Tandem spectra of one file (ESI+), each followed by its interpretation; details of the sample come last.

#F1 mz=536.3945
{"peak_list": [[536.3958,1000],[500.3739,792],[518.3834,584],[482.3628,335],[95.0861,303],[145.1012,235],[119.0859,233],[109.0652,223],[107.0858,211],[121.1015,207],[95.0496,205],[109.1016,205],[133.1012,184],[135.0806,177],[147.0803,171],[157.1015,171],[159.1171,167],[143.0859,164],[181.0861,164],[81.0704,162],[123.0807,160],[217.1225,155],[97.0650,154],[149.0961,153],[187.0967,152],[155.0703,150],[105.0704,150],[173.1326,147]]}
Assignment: C31H54NO6+; most likely C31H53NO6 as [M+H]+. No structure assigned. tR 9.6 min.
Annotated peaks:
- 81.0704 C6H9+
- 95.0496 C6H7O+
- 95.0861 C7H11+
- 97.0650 C6H9O+
- 105.0704 C8H9+
- 107.0858 C8H11+
- 109.0652 C7H9O+
- 109.1016 C8H13+
- 119.0859 C9H11+
- 121.1015 C9H13+
- 123.0807 C8H11O+
- 133.1012 C10H13+
- 135.0806 C9H11O+
- 143.0859 C11H11+
- 145.1012 C11H13+
- 147.0803 C10H11O+
- 149.0961 C10H13O+
- 155.0703 C8H11O3+
- 157.1015 C12H13+
- 159.1171 C12H15+
- 173.1326 C13H17+
- 181.0861 C10H13O3+
- 187.0967 C9H15O4+
- 217.1225 C14H17O2+
- 482.3628 C31H48NO3+ (loss of 3 H2O)
- 500.3739 C31H50NO4+ (loss of 2 H2O)
- 518.3834 C31H52NO5+ (loss of H2O)
- 536.3958 C31H54NO6+ precursor

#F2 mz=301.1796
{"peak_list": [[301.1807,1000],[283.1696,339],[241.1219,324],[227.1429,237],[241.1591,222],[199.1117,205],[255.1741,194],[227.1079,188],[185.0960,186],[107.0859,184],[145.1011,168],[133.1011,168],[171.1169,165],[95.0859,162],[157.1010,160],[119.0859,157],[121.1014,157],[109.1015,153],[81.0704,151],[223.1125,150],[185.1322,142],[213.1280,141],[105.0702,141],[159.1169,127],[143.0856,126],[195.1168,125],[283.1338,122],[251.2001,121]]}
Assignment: Composition C19H25O3+; not identified further. tR 9.7 min.
Annotated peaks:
- 81.0704 C6H9+
- 95.0859 C7H11+
- 105.0702 C8H9+ (loss of C11H16O3)
- 107.0859 C8H11+ (loss of C11H14O3)
- 109.1015 C8H13+ (loss of C11H12O3)
- 119.0859 C9H11+ (loss of C10H14O3)
- 121.1014 C9H13+ (loss of C10H12O3)
- 133.1011 C10H13+ (loss of C9H12O3)
- 143.0856 C11H11+ (loss of C8H14O3)
- 145.1011 C11H13+ (loss of C8H12O3)
- 157.1010 C12H13+ (loss of C7H12O3)
- 159.1169 C12H15+ (loss of C7H10O3)
- 171.1169 C13H15+ (loss of C6H10O3)
- 185.0960 C13H13O+ (loss of C6H12O2)
- 185.1322 C14H17+ (loss of C5H8O3)
- 195.1168 C15H15+ (loss of C4H10O3)
- 199.1117 C14H15O+ (loss of C5H10O2)
- 213.1280 C15H17O+ (loss of C4H8O2)
- 223.1125 C16H15O+ (loss of C3H10O2)
- 227.1079 C15H15O2+ (loss of C4H10O)
- 227.1429 C16H19O+ (loss of C3H6O2)
- 241.1591 C17H21O+ (loss of C2H4O2)
- 255.1741 C18H23O+ (loss of CH2O2)
- 283.1696 C19H23O2+ (loss of H2O)
- 301.1807 C19H25O3+ precursor

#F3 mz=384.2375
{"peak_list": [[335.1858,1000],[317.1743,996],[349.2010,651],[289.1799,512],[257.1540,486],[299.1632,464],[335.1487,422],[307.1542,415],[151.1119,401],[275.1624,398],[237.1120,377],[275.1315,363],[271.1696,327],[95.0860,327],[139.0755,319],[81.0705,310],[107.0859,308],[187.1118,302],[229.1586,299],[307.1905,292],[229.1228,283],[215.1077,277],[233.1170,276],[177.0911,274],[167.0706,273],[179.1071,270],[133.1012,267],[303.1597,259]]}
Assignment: C20H34NO6+; most likely C20H30O6 as [M+NH4]+. No structure assigned. tR 9.7 min.
Annotated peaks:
- 81.0705 C6H9+
- 95.0860 C7H11+
- 107.0859 C8H11+
- 133.1012 C10H13+
- 139.0755 C8H11O2+
- 151.1119 C10H15O+
- 167.0706 C9H11O3+
- 177.0911 C11H13O2+
- 179.1071 C11H15O2+
- 187.1118 C13H15O+ (loss of C7H19NO5)
- 237.1120 C13H17O4+ (loss of C7H17NO2)
- 257.1540 C17H21O2+ (loss of C3H13NO4)
- 271.1696 C18H23O2+ (loss of C2H11NO4)
- 289.1799 C18H25O3+ (loss of C2H9NO3)
- 303.1597 C18H23O4+ (loss of C2H11NO2)
- 307.1542 C17H23O5+ (loss of C3H11NO)
- 307.1905 C18H27O4+ (loss of C2H7NO2)
- 317.1743 C19H25O4+ (loss of CH9NO2)
- 335.1858 C19H27O5+ (loss of CH7NO)
- 349.2010 C20H29O5+ (loss of H2O + NH3)

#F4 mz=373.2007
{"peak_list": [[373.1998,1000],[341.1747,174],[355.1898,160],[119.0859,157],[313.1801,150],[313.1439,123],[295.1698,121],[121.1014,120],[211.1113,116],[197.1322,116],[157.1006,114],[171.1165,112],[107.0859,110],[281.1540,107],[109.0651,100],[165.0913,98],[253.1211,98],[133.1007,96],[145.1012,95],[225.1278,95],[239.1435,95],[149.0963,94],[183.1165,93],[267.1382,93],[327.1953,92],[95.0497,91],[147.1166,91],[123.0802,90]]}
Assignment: Composition C22H29O5+; not identified further. tR 9.8 min.
Annotated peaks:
- 95.0497 C6H7O+
- 107.0859 C8H11+
- 109.0651 C7H9O+
- 119.0859 C9H11+
- 121.1014 C9H13+
- 123.0802 C8H11O+
- 133.1007 C10H13+
- 145.1012 C11H13+
- 147.1166 C11H15+
- 149.0963 C10H13O+
- 157.1006 C12H13+
- 165.0913 C10H13O2+
- 171.1165 C13H15+
- 183.1165 C14H15+ (loss of C8H14O5)
- 197.1322 C15H17+ (loss of C7H12O5)
- 211.1113 C15H15O+ (loss of C7H14O4)
- 225.1278 C16H17O+ (loss of C6H12O4)
- 239.1435 C17H19O+ (loss of C5H10O4)
- 267.1382 C18H19O2+ (loss of C4H10O3)
- 281.1540 C19H21O2+ (loss of C3H8O3)
- 295.1698 C20H23O2+ (loss of C2H6O3)
- 313.1439 C19H21O4+ (loss of C3H8O)
- 313.1801 C20H25O3+ (loss of C2H4O2)
- 327.1953 C21H27O3+ (loss of CH2O2)
- 341.1747 C21H25O4+ (loss of CH4O)
- 355.1898 C22H27O4+ (loss of H2O)
- 373.1998 C22H29O5+ precursor

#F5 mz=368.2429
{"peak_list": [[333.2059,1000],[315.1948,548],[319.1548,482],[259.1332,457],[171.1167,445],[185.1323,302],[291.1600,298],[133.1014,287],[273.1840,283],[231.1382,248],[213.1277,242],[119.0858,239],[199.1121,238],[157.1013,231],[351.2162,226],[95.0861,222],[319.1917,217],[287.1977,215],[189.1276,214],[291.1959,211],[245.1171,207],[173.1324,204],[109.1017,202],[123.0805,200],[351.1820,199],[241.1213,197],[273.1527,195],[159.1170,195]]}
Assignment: C20H34NO5+; most likely C20H30O5 as [M+NH4]+. No structure assigned. tR 9.8 min.
Annotated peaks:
- 95.0861 C7H11+
- 109.1017 C8H13+
- 119.0858 C9H11+
- 123.0805 C8H11O+
- 133.1014 C10H13+
- 157.1013 C12H13+
- 159.1170 C12H15+
- 171.1167 C13H15+ (loss of C7H19NO5)
- 173.1324 C13H17+ (loss of C7H17NO5)
- 185.1323 C14H17+ (loss of C6H17NO5)
- 189.1276 C13H17O+ (loss of C7H17NO4)
- 199.1121 C14H15O+ (loss of C6H19NO4)
- 291.1600 C17H23O4+ (loss of C3H11NO)
- 291.1959 C18H27O3+ (loss of C2H7NO2)
- 319.1917 C19H27O4+ (loss of CH7NO)
- 333.2059 C20H29O4+ (loss of H2O + NH3)
- 351.2162 C20H31O5+ (loss of NH3)

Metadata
Source given for the study: environmental samples
Mass spectrometer: Q Exactive
Sample: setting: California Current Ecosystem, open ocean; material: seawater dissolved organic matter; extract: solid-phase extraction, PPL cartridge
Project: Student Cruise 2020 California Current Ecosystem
